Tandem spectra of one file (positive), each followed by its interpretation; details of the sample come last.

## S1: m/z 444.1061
202.1068(8)
237.1592(10)
244.1538(10)
273.0735(9)
274.1644(20)
281.0437(23) [C16H9O5+]
398.1010(96) [C24H16NO5+ (loss of CH2O2)]
399.1056(15)
426.0960(37) [C25H16NO6+ (loss of H2O)]
444.1066(100) [precursor]
-> Ion formula C25H18NO7+; adduct and structure open. RT 3.7 min.

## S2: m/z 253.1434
119.0853(22) [C9H11+]
121.0645(22) [C8H9O+]
151.0385(32) [C8H7O3+]
163.0748(47) [C10H11O2+ (loss of C4H10O2)]
171.1163(17) [C13H15+ (loss of CH6O4)]
189.1269(38) [C13H17O+ (loss of CH2O2 + H2O)]
207.1372(41) [C13H19O2+ (loss of CH2O2)]
208.0959(17)
217.1217(62) [C14H17O2+ (loss of 2 H2O)]
235.1318(100) [C14H19O3+ (loss of H2O)]
-> C14H21O4+; most likely C14H20O4 as [M+H]+. No structure assigned. RT 3.5 min.

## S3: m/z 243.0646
155.0356(5)
159.0800(2) [C11H11O+ (loss of C3O3)]
184.0514(3) [C12H8O2+•]
187.0749(14) [C12H11O2+ (loss of C2O2)]
199.0252(3)
199.0740(2) [C13H11O2+ (loss of CO2)]
215.0696(19) [C13H11O3+ (loss of CO)]
224.0700(3)
225.0653(7)
243.0641(100) [precursor]
-> Ion formula C14H11O4+; adduct and structure open. RT 3.7 min.

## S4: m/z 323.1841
85.0645(100) [C5H9O+]
109.0645(60) [C7H9O+]
113.0594(79) [C6H9O2+]
131.0851(29) [C10H11+]
133.1008(42) [C10H13+]
135.0801(41) [C9H11O+]
137.0594(87) [C8H9O2+]
153.0905(49) [C9H13O2+]
177.0903(35) [C11H13O2+]
323.1839(34) [precursor]
-> Formula only (level 4): ion C18H27O5+; adduct uncertain. RT 3.4 min.

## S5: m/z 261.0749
105.0332(33) [C7H5O+]
187.0748(16) [C12H11O2+ (loss of C2H2O3)]
214.0856(64)
215.0692(20) [C13H11O3+ (loss of CH2O2)]
215.0890(14)
217.0852(97) [C13H13O3+ (loss of CO2)]
233.0801(37) [C13H13O4+ (loss of CO)]
242.0804(13)
243.0640(33) [C14H11O4+ (loss of H2O)]
261.0748(100) [precursor]
-> Ion formula C14H13O5+; adduct and structure open. RT 3.4 min.

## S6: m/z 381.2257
107.0852(46) [C8H11+]
123.0437(55) [C7H7O2+]
205.1584(52) [C14H21O+]
223.1685(39) [C14H23O2+]
261.0753(62)
327.1945(69) [C21H27O3+ (loss of 3 H2O)]
334.0696(43)
345.2051(100) [C21H29O4+ (loss of 2 H2O)]
349.0699(59)
363.2154(95) [C21H31O5+ (loss of H2O)]
-> C21H33O6+; most likely C21H32O6 as [M+H]+. No structure assigned. RT 3.6 min.
Candidates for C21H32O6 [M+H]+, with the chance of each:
CC12CC(O)C(O)CC1CCC1C2C2CC3(C(O)O2)C(C(=O)CO)CCC13, p=0.38
not listed, p=0.62

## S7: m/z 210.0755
130.0648(11) [C9H8N+ (loss of CH4O4)]
132.0440(23) [C8H6NO+ (loss of C2H6O3)]
137.0594(9) [C8H9O2+ (loss of C2H3NO2)]
146.0596(100) [C9H8NO+ (loss of CH2O2 + H2O)]
147.0630(5)
150.0545(54) [C8H8NO2+ (loss of C2H4O2)]
174.0545(61) [C10H8NO2+ (loss of 2 H2O)]
192.0650(67) [C10H10NO3+ (loss of H2O)]
193.0685(4)
210.0754(20) [precursor]
-> C10H12NO4+; most likely C10H11NO4 as [M+H]+. No structure assigned. RT 3.6 min.

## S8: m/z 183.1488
55.0544(3)
57.0700(24) [C4H9+]
72.0806(100) [C4H10N+]
73.0839(3)
83.0489(7) [C5H7O+]
98.9839(3)
100.0754(67) [C5H10NO+ (loss of C5H9N)]
101.0787(2)
139.0750(2)
156.1378(12) [C9H18NO+ (loss of HCN)]
-> Ion formula C10H19N2O+; adduct and structure open. RT 3.6 min.

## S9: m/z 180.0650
56.9649(3)
81.0333(5) [C5H5O+ (loss of C4H5NO2)]
112.0754(9)
120.0440(100) [C7H6NO+ (loss of C2H4O2)]
121.0475(5)
121.0644(3)
133.0644(3)
135.0802(3)
138.0546(14) [C7H8NO2+ (loss of C2H2O)]
162.0542(11) [C9H8NO2+ (loss of H2O)]
-> C9H10NO3+; most likely C9H9NO3 as [M+H]+. No structure assigned. RT 3.4 min.
Candidates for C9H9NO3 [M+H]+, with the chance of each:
N-Acetylanthranilic acid, CC(=O)Nc1ccccc1C(=O)O, p=0.52
1-(3-hydroxy-3H-2,1-benzoxazol-1-yl)ethanone, CC(=O)N1OC(O)c2ccccc21, p=0.07
not listed, p=0.41

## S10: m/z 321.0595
140.0702(26)
203.0697(8) [C12H11O3+]
231.0645(100) [C13H11O4+ (loss of C2H2O4)]
232.0679(8)
257.0438(41) [C14H9O5+ (loss of CH2O2 + H2O)]
259.0594(14) [C14H11O5+ (loss of CH2O3)]
275.0540(6) [C14H11O6+ (loss of CH2O2)]
277.0698(8) [C14H13O6+ (loss of CO2)]
303.0489(96) [C15H11O7+ (loss of H2O)]
304.0522(7)
-> C15H13O8+; most likely C15H12O8 as [M+H]+. No structure assigned. Likely class: Benzene and substituted derivatives. RT 3.7 min.
Candidates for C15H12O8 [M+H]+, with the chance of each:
alternarian acid, COc1cc(O)c(C(=O)O)c(-c2c(C)cc(C(=O)O)oc2=O)c1, p=0.30
Alternatain B, COc1cc(O)c(C(=O)O)c(-c2cc(=O)oc(C(=O)O)c2C)c1, p=0.07
COc1cc(O)c(C(=O)O)c(-c2c(C)cc(=O)oc2C(=O)O)c1, p=0.04
COc1cc(O)cc(-c2c(C)cc(C(=O)O)oc2=O)c1C(=O)O, p=0.04
COc1cc(O)c2c(=O)oc(C(=O)O)c(C(C)=CC(=O)O)c2c1, p=0.03
not listed, p=0.52

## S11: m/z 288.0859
113.0593(9) [C6H9O2+]
187.0748(7) [C12H11O2+]
215.0698(9) [C13H11O3+ (loss of C2H3NO2)]
232.0961(7) [C13H14NO3+ (loss of C2O2)]
242.0798(17) [C14H12NO3+ (loss of CH2O2)]
243.0644(100) [C14H11O4+ (loss of CH3NO)]
244.0673(7)
260.0910(30) [C14H14NO4+ (loss of CO)]
270.0753(20) [C15H12NO4+ (loss of H2O)]
288.0858(21) [precursor]
-> C15H14NO5+; most likely C15H13NO5 as [M+H]+. No structure assigned. RT 3.5 min.

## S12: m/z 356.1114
116.0703(26) [C5H10NO2+]
123.0437(57) [C7H7O2+]
151.0385(90) [C8H7O3+]
251.1270(48)
269.0797(24) [C16H13O4+ (loss of C3H5NO2)]
310.1064(45) [C18H16NO4+ (loss of CH2O2)]
312.1225(19) [C18H18NO4+ (loss of CO2)]
320.0905(19) [C19H14NO4+ (loss of 2 H2O)]
338.1012(100) [C19H16NO5+ (loss of H2O)]
356.1121(44) [precursor]
-> Ion formula C19H18NO6+; adduct and structure open. RT 3.7 min.

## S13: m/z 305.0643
113.0594(69)
116.0703(12)
215.0695(8) [C13H11O3+ (loss of C2H2O4)]
229.0489(63) [C13H9O4+ (loss of C2H4O3)]
243.0644(14) [C14H11O4+ (loss of CH2O3)]
244.0601(9)
261.0743(100) [C14H13O5+ (loss of CO2)]
262.0782(14)
276.0858(8)
287.0540(36) [C15H11O6+ (loss of H2O)]
-> C15H13O7+; most likely C15H12O7 as [M+H]+. No structure assigned. RT 3.4 min.

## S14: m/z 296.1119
132.0111(7)
189.0905(6) [C12H13O2+]
215.0697(7) [C13H11O3+ (loss of CH7NO3)]
217.0854(79) [C13H13O3+ (loss of CH5NO3)]
218.0890(7)
233.0801(12) [C13H13O4+ (loss of CH5NO2)]
235.0956(13) [C13H15O4+ (loss of CH3NO2)]
243.0645(21) [C14H11O4+ (loss of 2 H2O + NH3)]
261.0751(100) [C14H13O5+ (loss of H2O + NH3)]
262.0787(8)
-> Ion formula C14H18NO6+; adduct and structure open. RT 3.5 min.

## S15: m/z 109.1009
55.0544(7) [C4H7+ (loss of C4H6)]
67.0542(97) [C5H7+ (loss of C3H6)]
68.0575(4)
77.9985(4)
79.0540(4) [C6H7+ (loss of C2H6)]
81.0696(31) [C6H9+ (loss of C2H4)]
87.0038(43)
96.0090(5)
107.0852(4)
109.1009(100) [precursor]
-> Ion formula C8H13+; adduct and structure open. RT 3.4 min.

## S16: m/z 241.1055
107.0488(12) [C7H7O+]
111.0437(14) [C6H7O2+]
121.0644(9) [C8H9O+]
159.0800(30) [C11H11O+ (loss of CH6O4)]
163.0748(100) [C10H11O2+ (loss of C2H6O3)]
177.0903(21) [C11H13O2+ (loss of CH2O2 + H2O)]
187.0748(11) [C12H11O2+ (loss of 3 H2O)]
205.0855(10) [C12H13O3+ (loss of 2 H2O)]
223.0950(9) [C12H15O4+ (loss of H2O)]
224.0699(18)
-> C12H17O5+; most likely C12H16O5 as [M+H]+. No structure assigned. RT 3.4 min.

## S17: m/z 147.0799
91.0540(41) [C7H7+ (loss of C3H4O)]
92.0573(2)
105.0696(2) [C8H9+ (loss of C2H2O)]
117.0696(2) [C9H9+ (loss of CH2O)]
118.0648(31)
119.0492(2) [C8H7O+ (loss of C2H4)]
119.0682(10)
119.0852(6) [C9H11+ (loss of CO)]
129.0695(21) [C10H9+ (loss of H2O)]
147.0800(100) [precursor]
-> Ion formula C10H11O+; adduct and structure open. RT 3.4 min.

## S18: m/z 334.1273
95.0489(66) [C6H7O+]
119.0488(43) [C8H7O+]
120.0441(67) [C7H6NO+]
138.0546(20) [C7H8NO2+]
148.0388(27) [C8H6NO2+]
163.0721(33)
191.0697(34) [C11H11O3+]
258.0753(30) [C14H12NO4+ (loss of C3H8O2)]
259.0592(100) [C14H11O5+ (loss of C3H9NO)]
317.1357(17)
-> C17H20NO6+; most likely C17H19NO6 as [M+H]+. No structure assigned. RT 3.6 min.

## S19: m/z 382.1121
69.0698(11) [C5H9+]
139.0499(13)
207.1126(9)
219.0645(55) [C12H11O4+]
235.1072(28)
243.0646(19) [C14H11O4+]
261.0750(100) [C14H13O5+]
263.0541(35) [C13H11O6+]
269.0437(18) [C15H9O5+]
305.0647(49) [C15H13O7+ (loss of C2H7NO2)]
-> C17H20NO9+; most likely C17H16O9 as [M+NH4]+. No structure assigned. RT 3.6 min.

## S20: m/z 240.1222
82.0649(11) [C5H8N+]
134.0961(14) [C9H12N+]
148.1116(25) [C10H14N+ (loss of C2H4O4)]
166.1221(92) [C10H16NO+ (loss of C2H2O3)]
194.1171(20) [C11H16NO2+ (loss of CH2O2)]
198.1119(90) [C10H16NO3+ (loss of C2H2O)]
199.1152(18)
212.1274(100) [C11H18NO3+ (loss of CO)]
213.0539(15)
240.1222(25) [precursor]
-> Ion formula C12H18NO4+; adduct and structure open. RT 3.6 min.

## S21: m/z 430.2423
81.0697(8) [C6H9+]
84.0805(6) [C5H10N+]
102.0911(7) [C5H12NO+]
115.0386(12) [C5H7O3+]
123.1164(27) [C9H15+]
159.0647(26) [C7H11O4+]
216.1224(100) [C10H18NO4+]
217.1257(6)
242.1379(5) [C12H20NO4+]
430.2419(25) [precursor]
-> Ion formula C21H36NO8+; adduct and structure open. Likely class: Carboxylic acids and derivatives. RT 3.3 min.

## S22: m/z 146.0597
91.0540(18) [C7H7+ (loss of C2HNO)]
100.1118(1)
105.0696(2)
117.0695(2)
118.0648(100) [C8H8N+ (loss of CO)]
119.0682(6)
119.0852(2)
122.0189(2)
129.0695(8)
146.0596(69) [precursor]
-> Ion formula C9H8NO+; adduct and structure open. RT 3.5 min.

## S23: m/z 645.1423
219.0645(42) [C12H11O4+]
243.0645(16) [C14H11O4+]
245.0439(8) [C13H9O5+]
261.0750(100) [C14H13O5+]
262.0786(9)
263.0543(33) [C13H11O6+]
269.0436(16) [C15H9O5+]
304.0525(7)
305.0646(68) [C15H13O7+]
323.0752(13) [C15H15O8+]
-> Ion formula C30H29O16+; adduct and structure open. RT 3.6 min.

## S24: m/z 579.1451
243.0643(1)
257.0777(46) [C13H14NaO4+]
258.0810(4)
265.0459(1)
283.0569(19) [C14H12NaO5+]
284.0599(1)
301.0673(100) [C14H14NaO6+]
302.0707(8)
-> Ion formula C28H28NaO12+; adduct and structure open. RT 3.5 min.

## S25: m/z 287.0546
68.9970(12) [C3HO2+]
191.0697(15)
213.0540(100) [C13H9O3+ (loss of C2H2O3)]
219.0645(73)
231.0645(16) [C13H11O4+ (loss of C2O2)]
243.0645(32) [C14H11O4+ (loss of CO2)]
245.0437(15) [C13H9O5+ (loss of C2H2O)]
259.0592(20) [C14H11O5+ (loss of CO)]
269.0437(30) [C15H9O5+ (loss of H2O)]
287.0538(56) [precursor]
-> Ion formula C15H11O6+; adduct and structure open. RT 3.6 min.

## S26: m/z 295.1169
177.0541(16) [C10H9O3+]
203.1062(14) [C13H15O2+ (loss of C2H4O4)]
205.0854(14) [C12H13O3+ (loss of C3H6O3)]
215.1060(21) [C14H15O2+ (loss of CH4O4)]
217.0853(21) [C13H13O3+ (loss of C2H6O3)]
231.1009(23) [C14H15O3+ (loss of CH2O2 + H2O)]
241.0851(56) [C15H13O3+ (loss of 3 H2O)]
259.0958(100) [C15H15O4+ (loss of 2 H2O)]
277.1063(30) [C15H17O5+ (loss of H2O)]
295.1168(34) [precursor]
-> Ion formula C15H19O6+; adduct and structure open. RT 3.7 min.

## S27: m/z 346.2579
100.1118(8) [C6H14N+]
109.1009(3)
154.1222(13) [C9H16NO+]
172.1327(26) [C9H18NO2+]
254.2107(26) [C15H28NO2+ (loss of C3H8O3)]
268.2262(3)
310.2366(4) [C18H32NO3+ (loss of 2 H2O)]
328.2471(100) [C18H34NO4+ (loss of H2O)]
329.2502(12)
346.2575(23) [precursor]
-> C18H36NO5+; most likely C18H35NO5 as [M+H]+. No structure assigned. RT 3.4 min.

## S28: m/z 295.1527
109.0645(59) [C7H9O+]
121.0644(100) [C8H9O+]
137.0594(81) [C8H9O2+]
149.0593(41) [C9H9O2+]
163.0748(15) [C10H11O2+]
167.0699(16) [C9H11O3+]
175.0748(16) [C11H11O2+]
241.1215(25) [C16H17O2+ (loss of 3 H2O)]
259.1321(34) [C16H19O3+ (loss of 2 H2O)]
295.1528(62) [precursor]
-> C16H23O5+; most likely C16H22O5 as [M+H]+. No structure assigned. RT 3.6 min.

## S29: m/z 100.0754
53.0388(1)
55.0544(46) [C4H7+ (loss of CH3NO)]
57.0700(41) [C4H9+ (loss of HNCO)]
58.0288(2)
69.0334(1)
72.0806(3) [C4H10N+ (loss of CO)]
82.0649(1)
83.0489(41) [C5H7O+ (loss of NH3)]
84.0523(1)
100.0754(100) [precursor]
-> Ion formula C5H10NO+; adduct and structure open. RT 3.5 min.

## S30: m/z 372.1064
114.0546(14) [C5H8NO2+]
271.0594(7) [C15H11O5+]
295.0590(20) [C17H11O5+ (loss of C2H7NO2)]
309.0747(30) [C18H13O5+ (loss of CH5NO2)]
311.0902(34) [C18H15O5+ (loss of CH3NO2)]
326.1011(35) [C18H16NO5+ (loss of CH2O2)]
327.0814(11)
337.0695(16) [C19H13O6+ (loss of H2O + NH3)]
355.0800(8) [C19H15O7+ (loss of NH3)]
372.1064(100) [precursor]
-> C19H18NO7+; most likely C19H17NO7 as [M+H]+. No structure assigned. RT 3.6 min.

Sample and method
Species: Alternaria
Mass spectrometer: Q Exactive
Preparation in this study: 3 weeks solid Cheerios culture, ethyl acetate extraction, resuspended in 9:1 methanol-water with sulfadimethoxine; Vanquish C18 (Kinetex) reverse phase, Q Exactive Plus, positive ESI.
Extract: ethyl acetate
Method: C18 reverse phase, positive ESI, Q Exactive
Time: 3 weeks
Material: fungal culture extract
Dataset: Chemical and Genetic Fungal Diversity
